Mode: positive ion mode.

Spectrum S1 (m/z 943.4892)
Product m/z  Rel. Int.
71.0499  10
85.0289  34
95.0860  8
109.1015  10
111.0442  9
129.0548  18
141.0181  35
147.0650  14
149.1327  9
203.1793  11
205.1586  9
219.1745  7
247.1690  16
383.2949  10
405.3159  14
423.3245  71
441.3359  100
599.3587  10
C47H75O19+; most likely C47H74O19 as [M+H]+. No structure assigned. Class: Organooxygen compounds. (p = 0.95). Retention time: 6.0 min.
Annotated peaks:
  599.3587 = C35H51O8+
  441.3359 = C29H45O3+
  423.3245 = C29H43O2+
  405.3159 = C29H41O+
  383.2949 = C26H39O2+
  247.1690 = C16H23O2+
  219.1745 = C15H23O+
  205.1586 = C14H21O+
  203.1793 = C15H23+
  149.1327 = C11H17+
  147.0650 = C6H11O4+
  141.0181 = C6H5O4+
  129.0548 = C6H9O3+
  111.0442 = C6H7O2+
  109.1015 = C8H13+
  95.0860 = C7H11+
  85.0289 = C4H5O2+
  71.0499 = C4H7O+

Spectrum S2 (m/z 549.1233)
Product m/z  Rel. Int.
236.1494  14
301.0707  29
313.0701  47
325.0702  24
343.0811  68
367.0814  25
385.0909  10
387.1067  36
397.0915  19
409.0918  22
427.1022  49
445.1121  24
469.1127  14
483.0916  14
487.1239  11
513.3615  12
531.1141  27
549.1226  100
C25H25O14+; most likely C25H24O14 as [M+H]+. No structure assigned. Class: Flavonoids. (p = 0.97). Retention time: 5.4 min.
Annotated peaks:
  549.1226 = C25H25O14+ precursor
  531.1141 = C25H23O13+ (loss of H2O)
  487.1239 = C24H23O11+ (loss of CH2O3)
  483.0916 = C24H19O11+ (loss of CH6O3)
  469.1127 = C24H21O10+ (loss of CH4O4)
  445.1121 = C22H21O10+ (loss of C3H4O4)
  427.1022 = C22H19O9+ (loss of C3H6O5)
  409.0918 = C22H17O8+ (loss of C3H8O6)
  397.0915 = C21H17O8+ (loss of C4H8O6)
  387.1067 = C20H19O8+ (loss of C5H6O6)
  385.0909 = C20H17O8+ (loss of C5H8O6)
  367.0814 = C20H15O7+ (loss of C5H10O7)
  343.0811 = C18H15O7+
  325.0702 = C18H13O6+
  313.0701 = C17H13O6+
  301.0707 = C16H13O6+

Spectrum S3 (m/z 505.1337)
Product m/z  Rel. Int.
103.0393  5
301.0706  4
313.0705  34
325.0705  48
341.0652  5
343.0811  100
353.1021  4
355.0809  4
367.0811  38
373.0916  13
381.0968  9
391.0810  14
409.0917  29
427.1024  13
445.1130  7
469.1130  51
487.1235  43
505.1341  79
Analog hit: Swertiajaponin | COc1cc2oc(-c3ccc(O)c(O)c3)cc(=O)c2c(O)c1C1OC(CO)C(O)C(O)C1O | [M+H]+ | delta +42.0106 | +C2H2O. (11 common, 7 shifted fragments) Ion C24H25O12+, neutral C24H24O12. The formula is firmer than the structure. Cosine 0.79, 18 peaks. Retention time: 5.2 min.
Annotated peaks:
  505.1341 = C24H25O12+ precursor
  487.1235 = C24H23O11+ (loss of H2O)
  469.1130 = C24H21O10+ (loss of 2 H2O)
  445.1130 = C22H21O10+ (loss of C2H4O2)
  427.1024 = C22H19O9+ (loss of C2H6O3)
  409.0917 = C22H17O8+ (loss of C2H8O4)
  391.0810 = C22H15O7+ (loss of C2H10O5)
  381.0968 = C21H17O7+ (loss of C3H8O5)
  367.0811 = C20H15O7+ (loss of C4H10O5)
  355.0809 = C19H15O7+ (loss of C5H10O5)
  353.1021 = C20H17O6+ (loss of C4H8O6)
  343.0811 = C18H15O7+ (loss of C6H10O5)
  341.0652 = C18H13O7+ (loss of C6H12O5)
  325.0705 = C18H13O6+ (loss of C6H12O6)
  313.0705 = C17H13O6+ (loss of C7H12O6)
  301.0706 = C16H13O6+

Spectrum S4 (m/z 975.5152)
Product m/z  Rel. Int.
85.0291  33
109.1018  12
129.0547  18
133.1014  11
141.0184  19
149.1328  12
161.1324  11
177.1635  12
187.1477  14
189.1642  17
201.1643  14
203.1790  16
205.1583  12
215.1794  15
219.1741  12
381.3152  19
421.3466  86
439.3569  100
C48H79O20+; most likely C48H78O20 as [M+H]+. No structure assigned. (p = 0.98). Retention time: 6.0 min.
Annotated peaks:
  439.3569 = C30H47O2+
  421.3466 = C30H45O+
  381.3152 = C27H41O+
  219.1741 = C15H23O+
  215.1794 = C16H23+
  205.1583 = C14H21O+
  203.1790 = C15H23+
  201.1643 = C15H21+
  189.1642 = C14H21+
  187.1477 = C14H19+
  177.1635 = C13H21+
  161.1324 = C12H17+
  149.1328 = C11H17+
  141.0184 = C6H5O4+
  133.1014 = C10H13+
  129.0547 = C6H9O3+
  109.1018 = C8H13+
  85.0291 = C4H5O2+

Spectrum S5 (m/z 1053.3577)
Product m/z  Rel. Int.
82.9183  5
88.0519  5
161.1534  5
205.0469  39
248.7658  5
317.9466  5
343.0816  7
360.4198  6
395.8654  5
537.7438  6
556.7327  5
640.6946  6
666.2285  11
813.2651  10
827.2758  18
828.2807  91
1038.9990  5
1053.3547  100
Unknown. Retention time: 5.4 min.

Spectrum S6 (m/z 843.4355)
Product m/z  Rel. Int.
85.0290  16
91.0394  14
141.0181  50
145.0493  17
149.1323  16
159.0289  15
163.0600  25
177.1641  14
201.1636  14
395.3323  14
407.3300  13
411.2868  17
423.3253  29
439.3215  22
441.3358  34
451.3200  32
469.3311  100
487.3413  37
C42H67O17+; most likely C42H66O17 as [M+H]+. No structure assigned. (p = 0.92). Retention time: 5.4 min.
Annotated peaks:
  487.3413 = C30H47O5+
  469.3311 = C30H45O4+
  451.3200 = C30H43O3+
  441.3358 = C29H45O3+
  439.3215 = C29H43O3+
  423.3253 = C29H43O2+
  407.3300 = C29H43O+
  395.3323 = C28H43O+
  201.1636 = C15H21+
  177.1641 = C13H21+
  163.0600 = C6H11O5+
  159.0289 = C6H7O5+
  149.1323 = C11H17+
  145.0493 = C6H9O4+
  141.0181 = C6H5O4+
  91.0394 = C3H7O3+
  85.0290 = C4H5O2+

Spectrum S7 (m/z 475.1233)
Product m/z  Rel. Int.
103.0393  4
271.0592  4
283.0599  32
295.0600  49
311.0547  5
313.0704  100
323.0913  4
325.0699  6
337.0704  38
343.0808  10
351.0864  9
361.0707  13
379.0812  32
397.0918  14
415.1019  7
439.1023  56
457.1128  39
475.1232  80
Ion formula C23H23O11+; adduct and structure open. (p = 1.00). Retention time: 5.1 min.
Annotated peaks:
  475.1232 = C23H23O11+ precursor
  457.1128 = C23H21O10+ (loss of H2O)
  439.1023 = C23H19O9+ (loss of 2 H2O)
  415.1019 = C21H19O9+ (loss of C2H4O2)
  397.0918 = C21H17O8+ (loss of C2H6O3)
  379.0812 = C21H15O7+ (loss of C2H8O4)
  361.0707 = C21H13O6+ (loss of C2H10O5)
  351.0864 = C20H15O6+ (loss of C3H8O5)
  343.0808 = C18H15O7+ (loss of C5H8O4)
  337.0704 = C19H13O6+ (loss of C4H10O5)
  325.0699 = C18H13O6+ (loss of C5H10O5)
  323.0913 = C19H15O5+ (loss of C4H8O6)
  313.0704 = C17H13O6+ (loss of C6H10O5)
  311.0547 = C17H11O6+ (loss of C6H12O5)
  295.0600 = C17H11O5+ (loss of C6H12O6)
  283.0599 = C16H11O5+ (loss of C7H12O6)
  103.0393 = C4H7O3+

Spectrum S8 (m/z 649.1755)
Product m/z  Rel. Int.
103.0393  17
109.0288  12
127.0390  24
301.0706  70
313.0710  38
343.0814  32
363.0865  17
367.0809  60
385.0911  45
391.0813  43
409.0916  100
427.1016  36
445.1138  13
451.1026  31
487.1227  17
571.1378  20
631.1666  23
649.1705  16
Tentative composition C30H33O16+. (p = 0.84). Retention time: 5.2 min.
Annotated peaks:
  649.1705 = C30H33O16+ precursor
  631.1666 = C30H31O15+ (loss of H2O)
  487.1227 = C24H23O11+ (loss of C6H10O5)
  451.1026 = C24H19O9+ (loss of C6H14O7)
  445.1138 = C22H21O10+
  427.1016 = C22H19O9+
  409.0916 = C22H17O8+
  391.0813 = C22H15O7+
  385.0911 = C20H17O8+
  367.0809 = C20H15O7+
  363.0865 = C21H15O6+
  343.0814 = C18H15O7+
  313.0710 = C17H13O6+
  301.0706 = C16H13O6+
  127.0390 = C6H7O3+
  109.0288 = C6H5O2+
  103.0393 = C4H7O3+

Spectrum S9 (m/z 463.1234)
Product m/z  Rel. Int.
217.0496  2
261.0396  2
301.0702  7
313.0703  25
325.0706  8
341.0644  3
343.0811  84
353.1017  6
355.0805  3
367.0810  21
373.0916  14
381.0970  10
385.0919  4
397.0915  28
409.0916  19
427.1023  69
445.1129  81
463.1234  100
Ion formula C22H23O11+; adduct and structure open. (p = 1.00). Retention time: 5.3 min.
Annotated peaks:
  463.1234 = C22H23O11+ precursor
  445.1129 = C22H21O10+ (loss of H2O)
  427.1023 = C22H19O9+ (loss of 2 H2O)
  409.0916 = C22H17O8+ (loss of 3 H2O)
  397.0915 = C21H17O8+ (loss of CH6O3)
  385.0919 = C20H17O8+ (loss of C2H6O3)
  381.0970 = C21H17O7+ (loss of CH6O4)
  373.0916 = C19H17O8+ (loss of C3H6O3)
  367.0810 = C20H15O7+ (loss of C2H8O4)
  353.1017 = C20H17O6+ (loss of C2H6O5)
  343.0811 = C18H15O7+ (loss of C4H8O4)
  325.0706 = C18H13O6+ (loss of C4H10O5)
  313.0703 = C17H13O6+ (loss of C5H10O5)
  301.0702 = C16H13O6+ (loss of C6H10O5)

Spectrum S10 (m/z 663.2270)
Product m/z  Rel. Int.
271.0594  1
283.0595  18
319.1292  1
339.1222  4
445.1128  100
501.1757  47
C32H39O15+; most likely C32H38O15 as [M+H]+. No structure assigned. (p = 0.99). Retention time: 5.0 min.
Annotated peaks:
  501.1757 = C26H29O10+ (loss of C6H10O5)
  445.1128 = C22H21O10+
  339.1222 = C20H19O5+
  283.0595 = C16H11O5+

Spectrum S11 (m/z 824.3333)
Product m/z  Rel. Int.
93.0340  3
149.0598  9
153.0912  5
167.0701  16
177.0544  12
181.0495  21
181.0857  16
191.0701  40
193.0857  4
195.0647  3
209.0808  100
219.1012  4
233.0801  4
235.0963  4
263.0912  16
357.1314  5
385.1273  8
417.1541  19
C39H54NO18+; most likely C39H50O18 as [M+NH4]+. No structure assigned. Class: Lignan glycosides. (p = 0.98). Retention time: 5.0 min.
Annotated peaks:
  417.1541 = C22H25O8+
  385.1273 = C21H21O7+
  263.0912 = C14H15O5+
  219.1012 = C13H15O3+
  209.0808 = C11H13O4+
  191.0701 = C11H11O3+
  181.0857 = C10H13O3+
  181.0495 = C9H9O4+
  177.0544 = C10H9O3+
  167.0701 = C9H11O3+
  153.0912 = C9H13O2+
  149.0598 = C9H9O2+
Chance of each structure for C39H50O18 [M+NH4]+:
  COc1cc(C2OCC3C(c4cc(OC)c(OC(CO)C(O)c5cc(OC)c(OC6OC(CO)C(O)C(O)C6O)c(OC)c5)c(OC)c4)OCC23)cc(OC)c1O: 0.09
  COc1cc(C(O)C(CO)Oc2c(OC)cc(C3OCC4C(c5cc(OC)c(OC6OC(CO)C(O)C(O)C6O)c(OC)c5)OCC34)cc2OC)cc(OC)c1O: 0.07
  something else: 0.84

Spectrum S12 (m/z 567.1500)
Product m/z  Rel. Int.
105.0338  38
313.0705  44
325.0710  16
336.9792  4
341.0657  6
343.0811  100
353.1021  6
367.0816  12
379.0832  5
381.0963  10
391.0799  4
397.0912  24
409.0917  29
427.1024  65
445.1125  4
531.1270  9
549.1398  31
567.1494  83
C29H27O12+; most likely C29H26O12 as [M+H]+. No structure assigned. Class: Flavonoids. (p = 0.99). Retention time: 6.1 min.
Annotated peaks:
  567.1494 = C29H27O12+ precursor
  549.1398 = C29H25O11+ (loss of H2O)
  531.1270 = C29H23O10+ (loss of 2 H2O)
  445.1125 = C22H21O10+ (loss of C7H6O2)
  427.1024 = C22H19O9+ (loss of C7H8O3)
  409.0917 = C22H17O8+ (loss of C7H10O4)
  397.0912 = C21H17O8+ (loss of C8H10O4)
  391.0799 = C22H15O7+ (loss of C7H12O5)
  381.0963 = C21H17O7+ (loss of C8H10O5)
  367.0816 = C20H15O7+
  353.1021 = C20H17O6+
  343.0811 = C18H15O7+
  341.0657 = C18H13O7+
  325.0710 = C18H13O6+
  313.0705 = C17H13O6+
  105.0338 = C7H5O+

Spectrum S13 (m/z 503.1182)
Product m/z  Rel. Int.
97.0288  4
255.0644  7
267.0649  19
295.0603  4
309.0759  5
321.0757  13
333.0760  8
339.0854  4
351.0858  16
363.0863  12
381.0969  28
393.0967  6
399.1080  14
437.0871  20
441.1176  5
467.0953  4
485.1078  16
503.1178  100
Ion formula C24H23O12+; adduct and structure open. (p = 0.98). Retention time: 5.2 min.
Annotated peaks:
  503.1178 = C24H23O12+ precursor
  485.1078 = C24H21O11+ (loss of H2O)
  467.0953 = C24H19O10+ (loss of 2 H2O)
  441.1176 = C23H21O9+ (loss of CH2O3)
  437.0871 = C23H17O9+ (loss of CH6O3)
  399.1080 = C21H19O8+ (loss of C3H4O4)
  393.0967 = C22H17O7+ (loss of C2H6O5)
  381.0969 = C21H17O7+ (loss of C3H6O5)
  363.0863 = C21H15O6+ (loss of C3H8O6)
  351.0858 = C20H15O6+ (loss of C4H8O6)
  339.0854 = C19H15O6+ (loss of C5H8O6)
  333.0760 = C20H13O5+ (loss of C4H10O7)
  321.0757 = C19H13O5+ (loss of C5H10O7)
  309.0759 = C18H13O5+ (loss of C6H10O7)
  295.0603 = C17H11O5+
  267.0649 = C16H11O4+
  255.0644 = C15H11O4+
  97.0288 = C5H5O2+

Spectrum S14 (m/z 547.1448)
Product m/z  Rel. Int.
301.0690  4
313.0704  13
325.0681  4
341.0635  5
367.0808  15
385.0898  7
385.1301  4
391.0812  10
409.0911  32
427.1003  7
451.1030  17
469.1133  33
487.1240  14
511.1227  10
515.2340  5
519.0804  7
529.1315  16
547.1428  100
C26H27O13+; most likely C26H26O13 as [M+H]+. No structure assigned. (p = 0.94). Retention time: 5.7 min.
Annotated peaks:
  547.1428 = C26H27O13+ precursor
  529.1315 = C26H25O12+ (loss of H2O)
  511.1227 = C26H23O11+ (loss of 2 H2O)
  487.1240 = C24H23O11+ (loss of C2H4O2)
  469.1133 = C24H21O10+ (loss of C2H6O3)
  451.1030 = C24H19O9+ (loss of C2H8O4)
  427.1003 = C22H19O9+ (loss of C4H8O4)
  409.0911 = C22H17O8+ (loss of C4H10O5)
  367.0808 = C20H15O7+ (loss of C6H12O6)
  313.0704 = C17H13O6+

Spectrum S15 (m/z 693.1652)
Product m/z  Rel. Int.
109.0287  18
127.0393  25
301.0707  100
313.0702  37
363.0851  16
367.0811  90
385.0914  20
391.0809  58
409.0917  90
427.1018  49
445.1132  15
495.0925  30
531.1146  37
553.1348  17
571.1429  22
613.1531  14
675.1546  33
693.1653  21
C31H33O18+; most likely C31H32O18 as [M+H]+. No structure assigned. Class: Flavonoids. (p = 0.97). Retention time: 5.0 min.
Annotated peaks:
  693.1653 = C31H33O18+ precursor
  675.1546 = C31H31O17+ (loss of H2O)
  613.1531 = C30H29O14+ (loss of CH4O4)
  571.1429 = C28H27O13+ (loss of C3H6O5)
  553.1348 = C28H25O12+ (loss of C3H8O6)
  531.1146 = C25H23O13+ (loss of C6H10O5)
  495.0925 = C25H19O11+ (loss of C6H14O7)
  445.1132 = C22H21O10+
  427.1018 = C22H19O9+
  409.0917 = C22H17O8+
  391.0809 = C22H15O7+
  385.0914 = C20H17O8+
  367.0811 = C20H15O7+
  363.0851 = C21H15O6+
  313.0702 = C17H13O6+
  301.0707 = C16H13O6+
  127.0393 = C6H7O3+
  109.0287 = C6H5O2+

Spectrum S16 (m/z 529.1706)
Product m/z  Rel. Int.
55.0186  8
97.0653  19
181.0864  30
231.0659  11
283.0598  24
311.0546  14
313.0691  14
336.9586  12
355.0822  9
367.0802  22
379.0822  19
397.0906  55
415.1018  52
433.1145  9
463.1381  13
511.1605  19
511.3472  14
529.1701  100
Tentative composition C27H29O11+. (p = 0.69). Retention time: 6.2 min.
Annotated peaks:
  529.1701 = C27H29O11+ precursor
  511.1605 = C27H27O10+ (loss of H2O)
  463.1381 = C26H23O8+ (loss of CH6O3)
  433.1145 = C21H21O10+ (loss of C6H8O)
  415.1018 = C21H19O9+ (loss of C6H10O2)
  397.0906 = C21H17O8+ (loss of C6H12O3)
  379.0822 = C21H15O7+ (loss of C6H14O4)
  367.0802 = C20H15O7+ (loss of C7H14O4)
  355.0822 = C19H15O7+ (loss of C8H14O4)
  311.0546 = C17H11O6+
  283.0598 = C16H11O5+
  231.0659 = C13H11O4+
  181.0864 = C10H13O3+
  97.0653 = C6H9O+
  55.0186 = C3H3O+

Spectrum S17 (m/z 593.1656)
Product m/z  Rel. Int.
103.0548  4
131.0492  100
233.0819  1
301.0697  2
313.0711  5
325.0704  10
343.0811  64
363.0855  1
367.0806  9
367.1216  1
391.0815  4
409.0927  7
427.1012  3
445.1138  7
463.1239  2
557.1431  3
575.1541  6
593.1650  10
C31H29O12+; most likely C31H28O12 as [M+H]+. No structure assigned. Class: Flavonoids. (p = 0.99). Retention time: 5.6 min.
Annotated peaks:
  593.1650 = C31H29O12+ precursor
  575.1541 = C31H27O11+ (loss of H2O)
  445.1138 = C22H21O10+ (loss of C9H8O2)
  409.0927 = C22H17O8+ (loss of C9H12O4)
  391.0815 = C22H15O7+
  367.0806 = C20H15O7+
  343.0811 = C18H15O7+
  325.0704 = C18H13O6+
  313.0711 = C17H13O6+
  131.0492 = C9H7O+
  103.0548 = C8H7+

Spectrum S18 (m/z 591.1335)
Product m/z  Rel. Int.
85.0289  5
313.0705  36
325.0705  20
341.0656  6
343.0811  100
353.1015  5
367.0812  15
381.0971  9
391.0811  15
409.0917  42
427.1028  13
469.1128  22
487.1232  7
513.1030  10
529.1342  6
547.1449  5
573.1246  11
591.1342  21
Ion formula C27H27O15+; adduct and structure open. Class: Flavonoids. (p = 0.99). Retention time: 5.1 min.
Annotated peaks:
  591.1342 = C27H27O15+ precursor
  573.1246 = C27H25O14+ (loss of H2O)
  547.1449 = C26H27O13+ (loss of CO2)
  529.1342 = C26H25O12+ (loss of CH2O3)
  513.1030 = C25H21O12+ (loss of C2H6O3)
  487.1232 = C24H23O11+ (loss of C3H4O4)
  469.1128 = C24H21O10+ (loss of C3H6O5)
  427.1028 = C22H19O9+ (loss of C5H8O6)
  409.0917 = C22H17O8+ (loss of C5H10O7)
  391.0811 = C22H15O7+
  381.0971 = C21H17O7+
  367.0812 = C20H15O7+
  353.1015 = C20H17O6+
  343.0811 = C18H15O7+
  341.0656 = C18H13O7+
  325.0705 = C18H13O6+
  313.0705 = C17H13O6+
  85.0289 = C4H5O2+

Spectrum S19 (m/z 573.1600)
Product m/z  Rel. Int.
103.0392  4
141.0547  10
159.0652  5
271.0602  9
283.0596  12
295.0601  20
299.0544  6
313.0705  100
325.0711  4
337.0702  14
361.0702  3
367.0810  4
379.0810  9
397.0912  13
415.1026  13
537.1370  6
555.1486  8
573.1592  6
Ion formula C28H29O13+; adduct and structure open. Class: Flavonoids. (p = 0.97). Retention time: 5.5 min.
Annotated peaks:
  573.1592 = C28H29O13+ precursor
  555.1486 = C28H27O12+ (loss of H2O)
  537.1370 = C28H25O11+ (loss of 2 H2O)
  415.1026 = C21H19O9+ (loss of C7H10O4)
  397.0912 = C21H17O8+ (loss of C7H12O5)
  379.0810 = C21H15O7+ (loss of C7H14O6)
  367.0810 = C20H15O7+
  337.0702 = C19H13O6+
  325.0711 = C18H13O6+
  313.0705 = C17H13O6+
  299.0544 = C16H11O6+
  295.0601 = C17H11O5+
  283.0596 = C16H11O5+
  271.0602 = C15H11O5+
  159.0652 = C7H11O4+
  141.0547 = C7H9O3+

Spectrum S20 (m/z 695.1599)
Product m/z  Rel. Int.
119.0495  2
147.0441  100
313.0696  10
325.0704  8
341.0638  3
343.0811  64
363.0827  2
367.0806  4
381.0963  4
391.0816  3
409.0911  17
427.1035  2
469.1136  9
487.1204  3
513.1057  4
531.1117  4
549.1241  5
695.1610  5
C34H31O16+; most likely C34H30O16 as [M+H]+. No structure assigned. Class: Flavonoids. (p = 0.93). Retention time: 5.8 min.
Annotated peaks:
  695.1610 = C34H31O16+ precursor
  549.1241 = C25H25O14+ (loss of C9H6O2)
  531.1117 = C25H23O13+ (loss of C9H8O3)
  469.1136 = C24H21O10+
  409.0911 = C22H17O8+
  367.0806 = C20H15O7+
  343.0811 = C18H15O7+
  325.0704 = C18H13O6+
  313.0696 = C17H13O6+
  147.0441 = C9H7O2+

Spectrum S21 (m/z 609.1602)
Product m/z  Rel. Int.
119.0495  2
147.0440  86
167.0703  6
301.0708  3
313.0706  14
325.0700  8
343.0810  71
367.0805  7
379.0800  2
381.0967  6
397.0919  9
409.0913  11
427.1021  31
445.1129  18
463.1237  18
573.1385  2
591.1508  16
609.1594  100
Level 3: related to the [M+H]+ ion of Vitexin 2''-O-p-coumarate, O=C(C=Cc1ccc(O)cc1)OC1C(c2c(O)cc(O)c3c(=O)cc(-c4ccc(O)cc4)oc23)OC(CO)C(O)C1O, with +CH2O (+30.0106 Da). 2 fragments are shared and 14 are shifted. Ion C31H29O13+, neutral C31H28O13. The formula is firmer than the structure. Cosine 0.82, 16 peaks. Retention time: 5.9 min.
Annotated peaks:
  609.1594 = C31H29O13+ precursor
  463.1237 = C22H23O11+ (loss of C9H6O2)
  445.1129 = C22H21O10+ (loss of C9H8O3)
  427.1021 = C22H19O9+ (loss of C9H10O4)
  409.0913 = C22H17O8+
  397.0919 = C21H17O8+
  381.0967 = C21H17O7+
  379.0800 = C21H15O7+
  367.0805 = C20H15O7+
  343.0810 = C18H15O7+
  325.0700 = C18H13O6+
  313.0706 = C17H13O6+
  301.0708 = C16H13O6+
  147.0440 = C9H7O2+
  119.0495 = C8H7O+

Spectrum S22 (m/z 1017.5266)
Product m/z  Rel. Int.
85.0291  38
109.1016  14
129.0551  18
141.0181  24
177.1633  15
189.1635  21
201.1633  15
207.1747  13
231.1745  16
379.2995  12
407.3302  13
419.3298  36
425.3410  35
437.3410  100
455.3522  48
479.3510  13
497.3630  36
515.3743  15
Ion formula C50H81O21+; adduct and structure open. (p = 1.00). Retention time: 5.9 min.
Annotated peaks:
  515.3743 = C32H51O5+
  497.3630 = C32H49O4+
  479.3510 = C32H47O3+
  455.3522 = C30H47O3+
  437.3410 = C30H45O2+
  425.3410 = C29H45O2+
  419.3298 = C30H43O+
  407.3302 = C29H43O+
  379.2995 = C27H39O+
  231.1745 = C16H23O+
  207.1747 = C14H23O+
  201.1633 = C15H21+
  189.1635 = C14H21+
  177.1633 = C13H21+
  141.0181 = C6H5O4+
  129.0551 = C6H9O3+
  109.1016 = C8H13+
  85.0291 = C4H5O2+

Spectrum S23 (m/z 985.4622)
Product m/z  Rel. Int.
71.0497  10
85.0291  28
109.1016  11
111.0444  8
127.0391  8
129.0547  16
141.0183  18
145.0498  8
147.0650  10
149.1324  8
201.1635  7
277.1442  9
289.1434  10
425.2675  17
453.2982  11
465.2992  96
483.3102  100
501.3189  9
C48H73O21+; most likely C48H72O21 as [M+H]+. No structure assigned. Class: Prenol lipids. (p = 0.96). Retention time: 6.0 min.
Annotated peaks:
  501.3189 = C30H45O6+
  483.3102 = C30H43O5+
  465.2992 = C30H41O4+
  453.2982 = C29H41O4+
  425.2675 = C27H37O4+
  289.1434 = C17H21O4+
  277.1442 = C16H21O4+
  201.1635 = C15H21+
  149.1324 = C11H17+
  147.0650 = C6H11O4+
  145.0498 = C6H9O4+
  141.0183 = C6H5O4+
  129.0547 = C6H9O3+
  127.0391 = C6H7O3+
  111.0444 = C6H7O2+
  109.1016 = C8H13+
  85.0291 = C4H5O2+
  71.0497 = C4H7O+

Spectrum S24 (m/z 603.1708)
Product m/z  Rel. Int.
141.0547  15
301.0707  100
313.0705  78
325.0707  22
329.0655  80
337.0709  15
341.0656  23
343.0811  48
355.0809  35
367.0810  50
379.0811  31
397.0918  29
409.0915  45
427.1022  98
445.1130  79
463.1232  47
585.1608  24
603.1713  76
C29H31O14+; most likely C29H30O14 as [M+H]+. No structure assigned. Class: Flavonoids. (p = 0.89). Retention time: 5.7 min.
Annotated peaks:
  603.1713 = C29H31O14+ precursor
  585.1608 = C29H29O13+ (loss of H2O)
  463.1232 = C22H23O11+ (loss of C7H8O3)
  445.1130 = C22H21O10+ (loss of C7H10O4)
  427.1022 = C22H19O9+ (loss of C7H12O5)
  409.0915 = C22H17O8+ (loss of C7H14O6)
  397.0918 = C21H17O8+
  379.0811 = C21H15O7+
  367.0810 = C20H15O7+
  355.0809 = C19H15O7+
  343.0811 = C18H15O7+
  341.0656 = C18H13O7+
  337.0709 = C19H13O6+
  329.0655 = C17H13O7+
  325.0707 = C18H13O6+
  313.0705 = C17H13O6+
  301.0707 = C16H13O6+
  141.0547 = C7H9O3+

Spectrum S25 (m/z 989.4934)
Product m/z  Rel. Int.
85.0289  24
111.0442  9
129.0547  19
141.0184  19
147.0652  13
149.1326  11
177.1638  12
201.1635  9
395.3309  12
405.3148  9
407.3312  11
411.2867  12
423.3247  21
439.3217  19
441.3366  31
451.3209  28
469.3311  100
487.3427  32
C48H77O21+; most likely C48H76O21 as [M+H]+. No structure assigned. (p = 0.98). Retention time: 5.4 min.
Annotated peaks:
  487.3427 = C30H47O5+
  469.3311 = C30H45O4+
  451.3209 = C30H43O3+
  441.3366 = C29H45O3+
  439.3217 = C29H43O3+
  423.3247 = C29H43O2+
  407.3312 = C29H43O+
  405.3148 = C29H41O+
  395.3309 = C28H43O+
  201.1635 = C15H21+
  177.1638 = C13H21+
  149.1326 = C11H17+
  147.0652 = C6H11O4+
  141.0184 = C6H5O4+
  129.0547 = C6H9O3+
  111.0442 = C6H7O2+
  85.0289 = C4H5O2+

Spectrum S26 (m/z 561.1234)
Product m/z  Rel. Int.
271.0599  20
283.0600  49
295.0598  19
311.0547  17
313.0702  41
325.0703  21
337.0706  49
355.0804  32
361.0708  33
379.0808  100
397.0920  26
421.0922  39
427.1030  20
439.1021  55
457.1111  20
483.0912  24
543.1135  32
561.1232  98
C26H25O14+; most likely C26H24O14 as [M+H]+. No structure assigned. (p = 0.99). Retention time: 5.1 min.
Annotated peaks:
  561.1232 = C26H25O14+ precursor
  543.1135 = C26H23O13+ (loss of H2O)
  483.0912 = C24H19O11+ (loss of C2H6O3)
  457.1111 = C23H21O10+ (loss of C3H4O4)
  439.1021 = C23H19O9+ (loss of C3H6O5)
  427.1030 = C22H19O9+ (loss of C4H6O5)
  421.0922 = C23H17O8+ (loss of C3H8O6)
  397.0920 = C21H17O8+ (loss of C5H8O6)
  379.0808 = C21H15O7+ (loss of C5H10O7)
  361.0708 = C21H13O6+
  355.0804 = C19H15O7+
  337.0706 = C19H13O6+
  325.0703 = C18H13O6+
  313.0702 = C17H13O6+
  311.0547 = C17H11O6+
  295.0598 = C17H11O5+
  283.0600 = C16H11O5+
  271.0599 = C15H11O5+

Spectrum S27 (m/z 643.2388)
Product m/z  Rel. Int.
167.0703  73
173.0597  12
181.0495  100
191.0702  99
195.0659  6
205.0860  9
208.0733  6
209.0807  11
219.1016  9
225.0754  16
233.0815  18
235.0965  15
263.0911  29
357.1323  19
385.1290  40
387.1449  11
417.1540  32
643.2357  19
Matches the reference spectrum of HDPP-syringaresinol. Formula C33H38O13, ion [M+H]+, structure COc1cc(C(=O)C(CO)Oc2c(OC)cc(C3OCC4C(c5cc(OC)c(O)c(OC)c5)OCC34)cc2OC)cc(OC)c1O. Regioisomers cannot be ruled out by MS2. Retention time: 5.3 min.
Annotated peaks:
  643.2357 = C33H39O13+ precursor
  417.1540 = C22H25O8+
  385.1290 = C21H21O7+
  357.1323 = C20H21O6+
  263.0911 = C14H15O5+
  235.0965 = C13H15O4+
  233.0815 = C13H13O4+
  225.0754 = C11H13O5+
  219.1016 = C13H15O3+
  209.0807 = C11H13O4+
  205.0860 = C12H13O3+
  195.0659 = C10H11O4+
  191.0702 = C11H11O3+
  181.0495 = C9H9O4+
  173.0597 = C11H9O2+
  167.0703 = C9H11O3+

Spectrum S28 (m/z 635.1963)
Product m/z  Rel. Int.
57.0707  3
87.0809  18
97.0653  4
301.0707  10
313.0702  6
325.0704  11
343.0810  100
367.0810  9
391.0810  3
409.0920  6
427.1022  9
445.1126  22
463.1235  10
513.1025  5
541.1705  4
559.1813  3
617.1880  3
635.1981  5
C30H35O15+; most likely C30H34O15 as [M+H]+. No structure assigned. Class: Flavonoids. (p = 1.00). Retention time: 5.8 min.
Annotated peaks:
  635.1981 = C30H35O15+ precursor
  541.1705 = C28H29O11+ (loss of C2H6O4)
  463.1235 = C22H23O11+ (loss of C8H12O4)
  445.1126 = C22H21O10+ (loss of C8H14O5)
  427.1022 = C22H19O9+
  409.0920 = C22H17O8+
  367.0810 = C20H15O7+
  343.0810 = C18H15O7+
  325.0704 = C18H13O6+
  313.0702 = C17H13O6+
  301.0707 = C16H13O6+
  97.0653 = C6H9O+
  87.0809 = C5H11O+

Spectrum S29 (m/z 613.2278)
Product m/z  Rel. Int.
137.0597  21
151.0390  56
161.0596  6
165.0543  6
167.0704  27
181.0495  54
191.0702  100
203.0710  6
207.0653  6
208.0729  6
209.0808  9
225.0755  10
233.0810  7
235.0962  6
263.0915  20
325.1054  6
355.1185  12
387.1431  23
Level 3: related to the [M+H]+ ion of HDPP-syringaresinol, COc1cc(C(=O)C(CO)Oc2c(OC)cc(C3OCC4C(c5cc(OC)c(O)c(OC)c5)OCC34)cc2OC)cc(OC)c1O, with -CH2O (-30.0106 Da). (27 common, 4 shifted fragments) So [M+H]+ of C32H36O12. The scaffold is a hypothesis. Retention time: 5.3 min.
Annotated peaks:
  387.1431 = C21H23O7+
  355.1185 = C20H19O6+
  263.0915 = C14H15O5+
  235.0962 = C13H15O4+
  233.0810 = C13H13O4+
  225.0755 = C11H13O5+
  209.0808 = C11H13O4+
  207.0653 = C11H11O4+
  203.0710 = C12H11O3+
  191.0702 = C11H11O3+
  181.0495 = C9H9O4+
  167.0704 = C9H11O3+
  165.0543 = C9H9O3+
  161.0596 = C10H9O2+
  151.0390 = C8H7O3+
  137.0597 = C8H9O2+

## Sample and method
Species: Cytisus scoparius
MS platform: Orbitrap Fusion
This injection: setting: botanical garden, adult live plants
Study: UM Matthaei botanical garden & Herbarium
